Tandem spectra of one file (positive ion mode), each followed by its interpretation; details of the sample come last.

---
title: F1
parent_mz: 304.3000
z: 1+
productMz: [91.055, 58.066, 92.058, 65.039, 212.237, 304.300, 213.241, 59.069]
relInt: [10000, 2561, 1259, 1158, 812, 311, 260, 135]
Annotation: Benzododecinium, CCCCCCCCCCCC[N+](C)(C)Cc1ccccc1 or a close isomer (C21H38N, [M]+). Retention 1454 s.
Assigned peaks: 58.066 = C3H8N+; 65.039 = C5H5+; 91.055 = C7H7+; 212.237 = C14H30N+ (loss of C7H8); 304.300 = C21H38N+ (precursor)
Chance of each structure for C21H38N [M]+: Benzododecinium, CCCCCCCCCCCC[N+](C)(C)Cc1ccccc1, p=48%; not listed, p=52%

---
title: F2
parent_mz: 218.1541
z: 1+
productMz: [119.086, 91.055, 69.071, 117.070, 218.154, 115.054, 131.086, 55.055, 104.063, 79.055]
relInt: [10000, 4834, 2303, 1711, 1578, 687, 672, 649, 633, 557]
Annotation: Composition C14H20NO+; not identified further. Retention 1415 s.
Assigned peaks: 55.055 = C4H7+ (loss of C10H13NO); 69.071 = C5H9+ (loss of C9H11NO); 79.055 = C6H7+ (loss of C8H13NO); 91.055 = C7H7+ (loss of C7H13NO); 115.054 = C9H7+ (loss of C5H13NO); 117.070 = C9H9+ (loss of C5H11NO); 119.086 = C9H11+ (loss of C5H9NO); 131.086 = C10H11+ (loss of C4H9NO); 218.154 = C14H20NO+ (precursor)

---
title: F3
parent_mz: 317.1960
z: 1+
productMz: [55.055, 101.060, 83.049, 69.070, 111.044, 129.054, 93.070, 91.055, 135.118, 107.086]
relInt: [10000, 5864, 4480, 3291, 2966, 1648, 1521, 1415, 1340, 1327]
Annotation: Ion C16H29O6+, likely [M+H]+ of C16H28O6; structure open. Class: Fatty Acyls. Retention 1406 s.
Assigned peaks: 55.055 = C4H7+; 69.070 = C5H9+; 83.049 = C5H7O+; 91.055 = C7H7+; 93.070 = C7H9+; 101.060 = C5H9O2+; 107.086 = C8H11+; 111.044 = C6H7O2+; 129.054 = C6H9O3+ (loss of C10H20O3)
Chance of each structure for C16H28O6 [M+H]+: O=C(O)CCCCCCCCCOC(=O)CCCCC(=O)O (in silico), p=13%; 2-hydroxy-2-(5-hydroxynonan-5-yl)-1,3-dioxonane-4,9-dione, CCCCC(O)(CCCC)C1(O)OC(=O)CCCCC(=O)O1, p=4%; not listed, p=83%

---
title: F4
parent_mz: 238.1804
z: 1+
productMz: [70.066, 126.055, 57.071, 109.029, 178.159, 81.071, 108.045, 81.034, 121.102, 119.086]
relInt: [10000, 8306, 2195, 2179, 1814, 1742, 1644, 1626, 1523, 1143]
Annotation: Ion C14H24NO2+, likely [M+H]+ of C14H23NO2; structure open. Retention 1405 s.
Assigned peaks: 57.071 = C4H9+ (loss of C10H15NO2); 70.066 = C4H8N+ (loss of C10H16O2); 81.034 = C5H5O+ (loss of C9H19NO); 81.071 = C6H9+ (loss of C8H15NO2); 108.045 = C6H6NO+ (loss of C8H18O); 109.029 = C6H5O2+ (loss of C8H19N); 119.086 = C9H11+ (loss of C5H13NO2); 121.102 = C9H13+ (loss of C5H11NO2); 126.055 = C6H8NO2+ (loss of C8H16); 178.159 = C12H20N+ (loss of C2H4O2)

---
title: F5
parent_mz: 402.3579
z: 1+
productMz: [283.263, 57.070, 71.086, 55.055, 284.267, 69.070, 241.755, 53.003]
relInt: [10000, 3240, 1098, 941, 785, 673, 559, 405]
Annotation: Composition C23H48NO4+; not identified further. Retention 1483 s.
Assigned peaks: 53.003 = C3HO+; 55.055 = C4H7+; 57.070 = C4H9+; 69.070 = C5H9+; 71.086 = C5H11+; 283.263 = C18H35O2+ (loss of C5H13NO2)
Chance of each structure for C23H48NO4 [M]+: 2-hexadecanoyloxyethyl-bis(2-hydroxyethyl)-methylazanium, CCCCCCCCCCCCCCCC(=O)OCC[N+](C)(CCO)CCO, p=37%; not listed, p=63%

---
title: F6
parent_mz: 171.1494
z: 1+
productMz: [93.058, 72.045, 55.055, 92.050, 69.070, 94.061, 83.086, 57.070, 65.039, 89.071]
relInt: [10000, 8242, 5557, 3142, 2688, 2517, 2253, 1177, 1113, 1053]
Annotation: Ion C9H19N2O+, likely [M+H]+ of C9H18N2O; structure open. Retention 1476 s.
Assigned peaks: 55.055 = C4H7+ (loss of C5H12N2O); 57.070 = C4H9+ (loss of C5H10N2O); 65.039 = C5H5+ (loss of C4H14N2O); 69.070 = C5H9+ (loss of C4H10N2O); 72.045 = C3H6NO+ (loss of C6H13N); 83.086 = C6H11+ (loss of C3H8N2O); 89.071 = C3H9N2O+ (loss of C6H10); 92.050 = C6H6N+ (loss of C3H13NO); 93.058 = C6H7N+•
Chance of each structure for C9H18N2O [M+H]+: 3-Cyclohexyl-1,1-dimethylurea, CN(C)C(=O)NC1CCCCC1, p=47%; not listed, p=53%

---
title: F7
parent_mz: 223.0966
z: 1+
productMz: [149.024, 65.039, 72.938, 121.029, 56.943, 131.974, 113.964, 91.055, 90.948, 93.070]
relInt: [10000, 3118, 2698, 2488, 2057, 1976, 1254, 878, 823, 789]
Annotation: Ion C12H15O4+, likely [M+H]+ of C12H14O4; structure open. Retention 1439 s.
Assigned peaks: 65.039 = C5H5+ (loss of C7H10O4); 91.055 = C7H7+ (loss of C5H8O4); 93.070 = C7H9+ (loss of C5H6O4); 121.029 = C7H5O2+ (loss of C5H10O2); 149.024 = C8H5O3+ (loss of C4H10O)

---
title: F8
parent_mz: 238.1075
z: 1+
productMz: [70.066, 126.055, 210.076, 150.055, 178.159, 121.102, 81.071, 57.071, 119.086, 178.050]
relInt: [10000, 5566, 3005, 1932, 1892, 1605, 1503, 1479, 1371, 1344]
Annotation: Composition C12H16NO4+; not identified further. Retention 1408 s.
Assigned peaks: 57.071 = C4H9+ (loss of C8H7NO4); 70.066 = C4H8N+ (loss of C8H8O4); 81.071 = C6H9+ (loss of C6H7NO4); 119.086 = C9H11+ (loss of C3H5NO4); 121.102 = C9H13+ (loss of C3H3NO4); 126.055 = C6H8NO2+ (loss of C6H8O2); 150.055 = C8H8NO2+ (loss of C4H8O2); 178.050 = C9H8NO3+ (loss of C3H8O); 210.076 = C10H12NO4+ (loss of C2H4)

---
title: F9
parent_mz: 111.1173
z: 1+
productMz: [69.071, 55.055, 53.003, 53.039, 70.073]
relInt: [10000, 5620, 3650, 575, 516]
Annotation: Composition C8H15+; not identified further. Retention 1489 s.
Assigned peaks: 53.039 = C4H5+ (loss of C4H10); 55.055 = C4H7+ (loss of C4H8); 69.071 = C5H9+ (loss of C3H6)

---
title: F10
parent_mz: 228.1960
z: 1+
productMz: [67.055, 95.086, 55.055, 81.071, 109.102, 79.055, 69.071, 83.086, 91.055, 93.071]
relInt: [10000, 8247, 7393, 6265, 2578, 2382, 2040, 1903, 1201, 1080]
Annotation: Composition C13H26NO2+; not identified further. Retention 1404 s.
Assigned peaks: 55.055 = C4H7+ (loss of C9H19NO2); 67.055 = C5H7+ (loss of C8H19NO2); 69.071 = C5H9+ (loss of C8H17NO2); 79.055 = C6H7+ (loss of C7H19NO2); 81.071 = C6H9+ (loss of C7H17NO2); 83.086 = C6H11+ (loss of C7H15NO2); 91.055 = C7H7+ (loss of C6H19NO2); 93.071 = C7H9+ (loss of C6H17NO2); 95.086 = C7H11+ (loss of C6H15NO2); 109.102 = C8H13+ (loss of C5H13NO2)

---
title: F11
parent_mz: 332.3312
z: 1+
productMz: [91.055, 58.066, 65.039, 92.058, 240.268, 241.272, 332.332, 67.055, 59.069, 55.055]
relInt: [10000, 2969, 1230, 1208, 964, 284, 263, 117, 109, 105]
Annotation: Benzyl-dimethyl-tetradecylammonium, CCCCCCCCCCCCCC[N+](C)(C)Cc1ccccc1 or a close isomer (C23H42N, [M]+). Class: Benzene and substituted derivatives. Retention 1490 s.
Assigned peaks: 58.066 = C3H8N+; 65.039 = C5H5+; 91.055 = C7H7+; 332.332 = C23H42N+ (precursor)
Chance of each structure for C23H42N [M]+: Benzyl-dimethyl-tetradecylammonium, CCCCCCCCCCCCCC[N+](C)(C)Cc1ccccc1, p=95%; not listed, p=5%

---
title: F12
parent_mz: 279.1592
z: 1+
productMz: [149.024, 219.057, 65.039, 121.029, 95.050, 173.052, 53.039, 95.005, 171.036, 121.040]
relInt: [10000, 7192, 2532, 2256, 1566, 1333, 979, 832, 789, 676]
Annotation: Ion C16H23O4+, likely [M+H]+ of C16H22O4; structure open. Class: Benzene and substituted derivatives. Retention 1408 s.
Assigned peaks: 53.039 = C4H5+; 65.039 = C5H5+; 95.050 = C6H7O+ (loss of C10H16O3); 121.029 = C7H5O2+ (loss of C9H18O2); 149.024 = C8H5O3+ (loss of C8H18O)
Chance of each structure for C16H22O4 [M+H]+: Octyl hydrogen phthalate, CCCCCCCCOC(=O)c1ccccc1C(=O)O, p=30%; Dibutyl phthalate, CCCCOC(=O)c1ccccc1C(=O)OCCCC, p=14%; Butyl isobutyl phthalate, CCCCOC(=O)c1ccccc1C(=O)OCC(C)C, p=6%; 2-(2-methylheptoxycarbonyl)benzoic acid, CCCCCC(C)COC(=O)c1ccccc1C(=O)O, p=4%; Diisobutyl phthalate, CC(C)COC(=O)c1ccccc1C(=O)OCC(C)C, p=4%; not listed, p=42%

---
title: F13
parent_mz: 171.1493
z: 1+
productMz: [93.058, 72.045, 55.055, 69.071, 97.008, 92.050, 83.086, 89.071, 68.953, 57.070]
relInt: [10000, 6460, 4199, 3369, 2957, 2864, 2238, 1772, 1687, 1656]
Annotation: Ion C9H19N2O+, likely [M+H]+ of C9H18N2O; structure open. Retention 1441 s.
Assigned peaks: 55.055 = C4H7+ (loss of C5H12N2O); 57.070 = C4H9+ (loss of C5H10N2O); 69.071 = C5H9+ (loss of C4H10N2O); 72.045 = C3H6NO+ (loss of C6H13N); 83.086 = C6H11+ (loss of C3H8N2O); 89.071 = C3H9N2O+ (loss of C6H10); 92.050 = C6H6N+ (loss of C3H13NO); 93.058 = C6H7N+•
Chance of each structure for C9H18N2O [M+H]+: 3-Cyclohexyl-1,1-dimethylurea, CN(C)C(=O)NC1CCCCC1, p=46%; not listed, p=54%

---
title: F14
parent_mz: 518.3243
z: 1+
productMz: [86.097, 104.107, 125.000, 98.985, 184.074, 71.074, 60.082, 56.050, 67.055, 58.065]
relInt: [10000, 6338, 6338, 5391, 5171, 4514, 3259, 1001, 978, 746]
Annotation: Fragments are those of a lysophosphatidylcholine. Mass fits LPC 18:3, C26H48NO7P, as [M+H]+. Retention 1470 s.
Assigned peaks: 56.050 = C3H6N+; 58.065 = C3H8N+; 60.082 = C3H10N+; 67.055 = C5H7+; 86.097 = C5H12N+; 98.985 = H4O4P+; 104.107 = C5H14NO+; 125.000 = C2H6O4P+; 184.074 = C5H15NO4P+

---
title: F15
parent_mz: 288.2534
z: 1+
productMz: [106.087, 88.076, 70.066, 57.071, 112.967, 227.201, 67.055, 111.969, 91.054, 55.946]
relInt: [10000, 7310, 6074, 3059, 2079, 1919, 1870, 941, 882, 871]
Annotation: Lauryl diethanolamide, CCCCCCCCCCCC(=O)N(CCO)CCO or a close isomer (C16H33NO3, [M+H]+). Retention 1472 s.
Assigned peaks: 57.071 = C4H9+; 67.055 = C5H7+; 70.066 = C4H8N+; 88.076 = C4H10NO+; 91.054 = C7H7+ (loss of C9H27NO3); 106.087 = C4H12NO2+ (loss of C12H22O); 227.201 = C14H27O2+ (loss of C2H7NO)
Chance of each structure for C16H33NO3 [M+H]+: Lauryl diethanolamide, CCCCCCCCCCCC(=O)N(CCO)CCO, p=23%; not listed, p=77%

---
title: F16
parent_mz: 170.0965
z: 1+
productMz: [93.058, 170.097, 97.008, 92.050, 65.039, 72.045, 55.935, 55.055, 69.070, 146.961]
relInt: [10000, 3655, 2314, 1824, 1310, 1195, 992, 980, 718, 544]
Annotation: Composition C12H12N+; not identified further. Class: Benzene and substituted derivatives. Retention 1411 s.
Assigned peaks: 55.055 = C4H7+ (loss of C8H5N); 65.039 = C5H5+ (loss of C7H7N); 92.050 = C6H6N+ (loss of C6H6); 93.058 = C6H7N+•; 170.097 = C12H12N+ (precursor)

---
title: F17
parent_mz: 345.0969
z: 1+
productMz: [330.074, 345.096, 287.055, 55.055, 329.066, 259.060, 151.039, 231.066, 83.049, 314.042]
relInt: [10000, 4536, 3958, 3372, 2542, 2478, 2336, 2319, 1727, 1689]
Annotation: Pachypodol, COc1cc(O)c2c(=O)c(OC)c(-c3ccc(O)c(OC)c3)oc2c1 or a close isomer (C18H16O7, [M+H]+). Class: Flavonoids. Retention 1457 s.
Assigned peaks: 55.055 = C4H7+; 83.049 = C5H7O+; 151.039 = C8H7O3+ (loss of C10H10O4); 231.066 = C13H11O4+ (loss of C5H6O3); 259.060 = C14H11O5+ (loss of C4H6O2); 287.055 = C15H11O6+ (loss of C3H6O); 329.066 = C17H13O7+ (loss of CH4); 330.074 = C17H14O7+•; 345.096 = C18H17O7+ (precursor)
Chance of each structure for C18H16O7 [M+H]+: Pachypodol, COc1cc(O)c2c(=O)c(OC)c(-c3ccc(O)c(OC)c3)oc2c1, p=48%; Ayanin, COc1cc(O)c2c(=O)c(OC)c(-c3ccc(OC)c(O)c3)oc2c1, p=30%; 6-C-Methylquercetin 3,3'-dimethyl ether, COc1cc(-c2oc3cc(O)c(C)c(O)c3c(=O)c2OC)ccc1O, p=3%; not listed, p=19%

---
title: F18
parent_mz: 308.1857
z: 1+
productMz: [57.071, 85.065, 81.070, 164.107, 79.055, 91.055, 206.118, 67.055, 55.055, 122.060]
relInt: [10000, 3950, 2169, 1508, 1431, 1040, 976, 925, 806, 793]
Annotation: Composition C17H26NO4+; not identified further. Retention 1435 s.
Assigned peaks: 55.055 = C4H7+; 57.071 = C4H9+; 67.055 = C5H7+; 79.055 = C6H7+; 81.070 = C6H9+; 85.065 = C5H9O+; 91.055 = C7H7+; 122.060 = C7H8NO+ (loss of C10H18O3); 164.107 = C10H14NO+ (loss of C7H12O3); 206.118 = C12H16NO2+ (loss of C5H10O2)

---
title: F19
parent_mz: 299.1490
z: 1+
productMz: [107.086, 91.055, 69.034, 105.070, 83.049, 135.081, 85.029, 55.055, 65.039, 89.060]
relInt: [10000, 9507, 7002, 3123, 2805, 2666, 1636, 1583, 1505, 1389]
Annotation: Ion C15H23O6+, likely [M+H]+ of C15H22O6; structure open. Retention 1468 s.
Assigned peaks: 55.055 = C4H7+; 65.039 = C5H5+; 69.034 = C4H5O+; 83.049 = C5H7O+; 85.029 = C4H5O2+; 89.060 = C4H9O2+; 91.055 = C7H7+; 105.070 = C8H9+ (loss of C7H14O6); 107.086 = C8H11+ (loss of C7H12O6); 135.081 = C9H11O+ (loss of C6H12O5)

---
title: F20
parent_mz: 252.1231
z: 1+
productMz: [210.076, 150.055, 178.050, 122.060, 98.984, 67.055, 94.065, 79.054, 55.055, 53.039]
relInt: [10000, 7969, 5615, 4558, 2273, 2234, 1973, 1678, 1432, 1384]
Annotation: Ion C13H18NO4+, likely [M+H]+ of C13H17NO4; structure open. Retention 1453 s.
Assigned peaks: 53.039 = C4H5+ (loss of C9H13NO4); 55.055 = C4H7+ (loss of C9H11NO4); 67.055 = C5H7+ (loss of C8H11NO4); 79.054 = C6H7+ (loss of C7H11NO4); 94.065 = C6H8N+ (loss of C7H10O4); 122.060 = C7H8NO+ (loss of C6H10O3); 150.055 = C8H8NO2+ (loss of C5H10O2); 178.050 = C9H8NO3+ (loss of C4H10O); 210.076 = C10H12NO4+ (loss of C3H6)

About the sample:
MS platform: Thermo-Fisher Q-Orbitrap MS/MS
Preparation in this study: UHPLC-Q-Exactive Orbitrap MS/MS of Chinese medicine extracts.
Data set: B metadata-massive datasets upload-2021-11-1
